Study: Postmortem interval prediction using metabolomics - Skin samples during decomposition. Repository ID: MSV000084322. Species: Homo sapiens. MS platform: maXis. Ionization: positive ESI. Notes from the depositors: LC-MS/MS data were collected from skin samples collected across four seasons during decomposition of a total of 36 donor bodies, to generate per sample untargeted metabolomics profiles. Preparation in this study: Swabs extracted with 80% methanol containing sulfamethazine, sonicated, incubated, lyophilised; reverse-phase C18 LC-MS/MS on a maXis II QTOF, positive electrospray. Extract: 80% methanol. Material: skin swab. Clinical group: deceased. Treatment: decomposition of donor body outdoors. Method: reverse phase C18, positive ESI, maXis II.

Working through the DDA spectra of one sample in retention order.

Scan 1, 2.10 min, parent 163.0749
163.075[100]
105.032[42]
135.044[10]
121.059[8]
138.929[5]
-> The ion is C10H11O2+. Possibly formed in the source.

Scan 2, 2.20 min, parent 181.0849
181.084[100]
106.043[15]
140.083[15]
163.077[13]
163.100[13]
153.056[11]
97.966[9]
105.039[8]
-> Fragments: 163.077 C10H11O2+, 153.056 C8H9O3+. Ion formula probably C10H13O3+.

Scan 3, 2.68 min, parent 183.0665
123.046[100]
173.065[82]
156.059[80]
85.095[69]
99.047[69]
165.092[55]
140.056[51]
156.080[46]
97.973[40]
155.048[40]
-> No annotation.

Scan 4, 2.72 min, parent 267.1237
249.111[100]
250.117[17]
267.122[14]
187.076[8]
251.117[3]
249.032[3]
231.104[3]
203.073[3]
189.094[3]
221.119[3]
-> Assigned ions: 249.111 C14H17O4+, 231.104 C14H15O3+, 221.119 C13H17O3+, 203.073 C12H11O3+, 187.076 C12H11O2+. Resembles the [M+H]+ spectrum of Citrinin (CC1=c2c(C)c(O)c(C(=O)O)c(O)c2=COC1C, m/z 251.0914); the precursor differs by +CH4. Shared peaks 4, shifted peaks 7. Likely C14H18O5, observed as [M+H]+. The formula is firmer than the structure.

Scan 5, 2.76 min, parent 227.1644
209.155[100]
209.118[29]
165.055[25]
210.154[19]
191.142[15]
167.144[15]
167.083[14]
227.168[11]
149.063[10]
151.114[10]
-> Peaks explained: 209.155 C13H21O2+, 191.142 C13H19O+. The ion is C13H23O3+.

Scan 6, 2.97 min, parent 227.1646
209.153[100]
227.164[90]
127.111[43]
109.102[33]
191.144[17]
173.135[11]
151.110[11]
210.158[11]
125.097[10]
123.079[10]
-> The ion is C13H23O3+.

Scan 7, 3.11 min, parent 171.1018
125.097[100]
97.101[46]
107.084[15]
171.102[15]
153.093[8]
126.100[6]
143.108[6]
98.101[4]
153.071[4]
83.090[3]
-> The ion is C9H15O3+.

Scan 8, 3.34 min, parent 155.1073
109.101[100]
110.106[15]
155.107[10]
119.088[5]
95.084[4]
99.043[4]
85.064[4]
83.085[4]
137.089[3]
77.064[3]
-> Main product ions: 109.101 C8H13+, 99.043 C5H7O2+, 95.084 C7H11+, 85.064 C5H9O+. C9H15O2+; most likely C9H14O2 as [M+H]+. No structure assigned.
Ranked candidates for C9H14O2 [M+H]+: 2-nonen-4-olide, CCCCCC1C=CC(=O)O1 43% | 2-butan-2-yl-2,3-dihydropyran-6-one, CCC(C)C1CC=CC(=O)O1 5% | 2-butyl-3-methyl-2H-furan-5-one, CCCCC1OC(=O)C=C1C 3% | not listed 49%

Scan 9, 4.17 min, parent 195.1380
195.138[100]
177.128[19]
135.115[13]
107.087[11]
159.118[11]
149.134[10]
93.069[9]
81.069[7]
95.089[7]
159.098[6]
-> Fragments: 177.128 C12H17O+, 159.118 C12H15+, 149.134 C11H17+, 107.087 C8H11+. The ion is C12H19O2+.

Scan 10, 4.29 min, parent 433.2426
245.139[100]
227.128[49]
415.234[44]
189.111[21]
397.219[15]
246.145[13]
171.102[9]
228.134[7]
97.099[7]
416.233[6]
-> Peaks explained: 415.234 C21H35O8+, 397.219 C21H33O7+, 245.139 C12H21O5+, 227.128 C12H19O4+, 189.111 C9H17O4+, 171.102 C9H15O3+. Ion formula probably C21H37O9+.

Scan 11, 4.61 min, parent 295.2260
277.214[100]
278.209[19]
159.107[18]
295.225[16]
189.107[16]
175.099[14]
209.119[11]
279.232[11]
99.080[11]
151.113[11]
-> Peaks explained: 277.214 C18H29O2+, 209.119 C12H17O3+. The ion is C18H31O3+. Class: Fatty Acyls.

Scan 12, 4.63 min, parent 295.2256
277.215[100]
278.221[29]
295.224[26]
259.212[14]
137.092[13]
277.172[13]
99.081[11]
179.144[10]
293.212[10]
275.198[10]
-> The ion is C18H31O3+.

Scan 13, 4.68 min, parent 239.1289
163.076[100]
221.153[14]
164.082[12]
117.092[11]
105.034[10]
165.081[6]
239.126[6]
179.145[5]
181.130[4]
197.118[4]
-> Fragments: 163.076 C10H11O2+, 117.092 C6H13O2+, 105.034 C7H5O+. C13H19O4+; most likely C13H18O4 as [M+H]+. No structure assigned. Class: Benzene and substituted derivatives.
Ranked candidates for C13H18O4 [M+H]+: 1-(2-hydroxypropoxy)propan-2-yl benzoate, CC(O)COCC(C)OC(=O)c1ccccc1 30% | 3-(3-hydroxypropoxy)propyl benzoate, O=C(OCCCOCCCO)c1ccccc1 12% | 2-(2-hydroxypropoxy)propyl benzoate, CC(O)COC(C)COC(=O)c1ccccc1 6% | 1-(1-hydroxypropan-2-yloxy)propan-2-yl benzoate, CC(CO)OCC(C)OC(=O)c1ccccc1 6% | 2-(1-hydroxypropan-2-yloxy)propyl benzoate, CC(CO)OC(C)COC(=O)c1ccccc1 3% | not listed 43%

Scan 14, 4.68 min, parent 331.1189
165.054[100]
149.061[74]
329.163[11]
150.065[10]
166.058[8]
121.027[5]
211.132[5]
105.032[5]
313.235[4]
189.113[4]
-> C18H19O6+; most likely C18H18O6 as [M+H]+. No structure assigned.
Ranked candidates for C18H18O6 [M+H]+: O=C(OCCOCCOC(=O)c1ccc(O)cc1)c1ccccc1 (in silico) 15% | O=C(OCCOCCOC(=O)c1ccccc1O)c1ccccc1 (in silico) 3% | not listed 82%

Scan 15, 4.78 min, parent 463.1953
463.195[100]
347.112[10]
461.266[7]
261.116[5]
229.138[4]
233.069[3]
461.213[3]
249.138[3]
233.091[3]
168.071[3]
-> Not annotated.

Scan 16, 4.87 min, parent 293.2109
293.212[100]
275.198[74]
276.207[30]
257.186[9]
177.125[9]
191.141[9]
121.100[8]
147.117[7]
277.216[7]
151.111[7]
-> Main product ions: 275.198 C18H27O2+, 151.111 C10H15O+, 147.117 C11H15+, 121.100 C9H13+. The ion is C18H29O3+.

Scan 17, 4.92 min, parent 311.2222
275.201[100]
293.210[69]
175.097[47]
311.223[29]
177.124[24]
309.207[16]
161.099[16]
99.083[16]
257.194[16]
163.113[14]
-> Fragments: 293.210 C18H29O3+, 275.201 C18H27O2+, 175.097 C8H15O4+, 163.113 C11H15O+. The ion is C18H31O4+.

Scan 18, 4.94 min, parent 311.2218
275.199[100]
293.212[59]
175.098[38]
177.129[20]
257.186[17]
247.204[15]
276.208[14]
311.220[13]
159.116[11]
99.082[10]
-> The ion is C18H31O4+.

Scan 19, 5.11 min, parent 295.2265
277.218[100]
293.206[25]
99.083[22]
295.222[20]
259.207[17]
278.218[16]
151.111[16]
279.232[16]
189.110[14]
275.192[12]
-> Main product ions: 277.218 C18H29O2+, 259.207 C18H27O+, 151.111 C10H15O+. The ion is C18H31O3+.

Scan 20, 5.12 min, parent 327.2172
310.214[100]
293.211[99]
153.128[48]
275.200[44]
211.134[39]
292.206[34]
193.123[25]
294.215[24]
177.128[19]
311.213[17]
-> Main product ions: 211.134 C12H19O3+, 193.123 C12H17O2+, 153.128 C10H17O+. The ion is C18H31O5+.

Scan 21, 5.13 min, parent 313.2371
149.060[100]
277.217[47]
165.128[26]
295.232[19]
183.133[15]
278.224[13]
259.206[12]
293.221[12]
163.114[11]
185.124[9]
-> The ion is C18H33O4+.

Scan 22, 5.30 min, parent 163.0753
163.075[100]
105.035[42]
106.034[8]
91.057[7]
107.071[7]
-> The ion is C10H11O2+. Possibly formed in the source.

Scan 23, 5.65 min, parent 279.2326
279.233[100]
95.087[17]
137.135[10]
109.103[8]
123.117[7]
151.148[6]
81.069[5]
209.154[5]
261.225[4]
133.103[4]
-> The ion is C18H31O2+.

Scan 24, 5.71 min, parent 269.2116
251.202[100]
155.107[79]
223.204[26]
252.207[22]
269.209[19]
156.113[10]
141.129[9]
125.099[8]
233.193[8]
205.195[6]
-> C16H29O3+; most likely C16H28O3 as [M+H]+. No structure assigned.

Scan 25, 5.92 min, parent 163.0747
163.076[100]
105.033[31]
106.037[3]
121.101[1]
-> The ion is C10H11O2+. Possibly formed in the source.

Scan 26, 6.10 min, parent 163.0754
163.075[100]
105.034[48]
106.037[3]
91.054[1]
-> The ion is C10H11O2+.
Ranked candidates: Allyl benzoate, C=CCOC(=O)c1ccccc1 as [M+H]+ 38% | Benzoylacetone, CC(=O)CC(=O)c1ccccc1 as [M+H]+ 11% | 3-hydroxypropyl benzoate, O=C(OCCCO)c1ccccc1 as [M+H-H2O]+ 6% | not listed 45%

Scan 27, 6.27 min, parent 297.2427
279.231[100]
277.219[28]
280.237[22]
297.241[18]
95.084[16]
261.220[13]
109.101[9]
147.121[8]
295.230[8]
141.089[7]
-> C18H33O3+; most likely C18H32O3 as [M+H]+. No structure assigned.

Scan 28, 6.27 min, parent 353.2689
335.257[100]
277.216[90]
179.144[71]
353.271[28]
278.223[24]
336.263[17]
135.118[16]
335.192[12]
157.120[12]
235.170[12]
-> C21H37O4+; most likely C21H36O4 as [M+H]+. No structure assigned.

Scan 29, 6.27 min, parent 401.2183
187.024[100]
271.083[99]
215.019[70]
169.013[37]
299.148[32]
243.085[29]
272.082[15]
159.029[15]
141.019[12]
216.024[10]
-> Fragment formulas: 299.148 C15H23O6+, 271.083 C12H15O7+, 243.085 C11H15O6+, 215.019 C8H7O7+, 187.024 C7H7O6+, 169.013 C7H5O5+. C20H33O8+; most likely C20H32O8 as [M+H]+. No structure assigned.

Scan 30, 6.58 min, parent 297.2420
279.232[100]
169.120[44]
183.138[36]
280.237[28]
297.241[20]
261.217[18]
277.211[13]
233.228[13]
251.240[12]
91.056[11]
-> The ion is C18H33O3+.

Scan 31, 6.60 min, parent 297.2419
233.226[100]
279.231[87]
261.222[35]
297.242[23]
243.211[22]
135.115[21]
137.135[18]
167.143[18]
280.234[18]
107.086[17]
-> The ion is C18H33O3+.

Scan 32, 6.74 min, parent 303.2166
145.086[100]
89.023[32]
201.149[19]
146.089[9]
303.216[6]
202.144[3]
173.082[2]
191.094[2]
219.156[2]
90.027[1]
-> Main product ions: 201.149 C11H21O3+, 145.086 C7H13O3+, 89.023 C3H5O3+. C16H31O5+; most likely C16H30O5 as [M+H]+. No structure assigned. Class: Fatty Acyls.
Ranked candidates for C16H30O5 [M+H]+: dibutyl 2-butoxybutanedioate, CCCCOC(=O)CC(OCCCC)C(=O)OCCCC 50% | bis(2-methylpropyl) 2-(2-methylpropoxy)butanedioate, CC(C)COC(=O)CC(OCC(C)C)C(=O)OCC(C)C 15% | not listed 35%

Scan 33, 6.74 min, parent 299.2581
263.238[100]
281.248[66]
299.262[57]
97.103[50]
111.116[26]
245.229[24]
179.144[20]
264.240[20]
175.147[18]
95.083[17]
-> Main product ions: 281.248 C18H33O2+, 263.238 C18H31O+. The ion is C18H35O3+.

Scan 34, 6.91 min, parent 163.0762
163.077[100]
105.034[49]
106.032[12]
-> The ion is C10H11O2+.
Ranked candidates: Allyl benzoate, C=CCOC(=O)c1ccccc1 as [M+H]+ 38% | Benzoylacetone, CC(=O)CC(=O)c1ccccc1 as [M+H]+ 11% | 3-hydroxypropyl benzoate, O=C(OCCCO)c1ccccc1 as [M+H-H2O]+ 6% | not listed 45%

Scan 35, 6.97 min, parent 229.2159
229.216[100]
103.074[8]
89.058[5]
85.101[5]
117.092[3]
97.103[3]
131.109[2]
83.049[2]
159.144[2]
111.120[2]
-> Peaks explained: 117.092 C6H13O2+, 103.074 C5H11O2+, 85.101 C6H13+. The ion is C14H29O2+. Class: Fatty Acyls.

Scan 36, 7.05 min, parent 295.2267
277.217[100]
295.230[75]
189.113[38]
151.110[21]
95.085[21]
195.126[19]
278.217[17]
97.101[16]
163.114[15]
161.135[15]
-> Fragment formulas: 277.217 C18H29O2+, 151.110 C10H15O+, 95.085 C7H11+. The ion is C18H31O3+.

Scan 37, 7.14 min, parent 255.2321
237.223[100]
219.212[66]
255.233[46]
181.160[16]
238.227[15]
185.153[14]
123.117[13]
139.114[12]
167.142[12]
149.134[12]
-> Fragment formulas: 237.223 C16H29O+, 219.212 C16H27+, 181.160 C12H21O+. The ion is C16H31O2+.

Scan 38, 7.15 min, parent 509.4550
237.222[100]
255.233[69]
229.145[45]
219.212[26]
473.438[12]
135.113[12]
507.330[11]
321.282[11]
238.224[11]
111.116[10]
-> Main product ions: 255.233 C16H31O2+, 237.222 C16H29O+, 229.145 C12H21O4+. The ion is C32H61O4+. Class: Fatty Acyls.
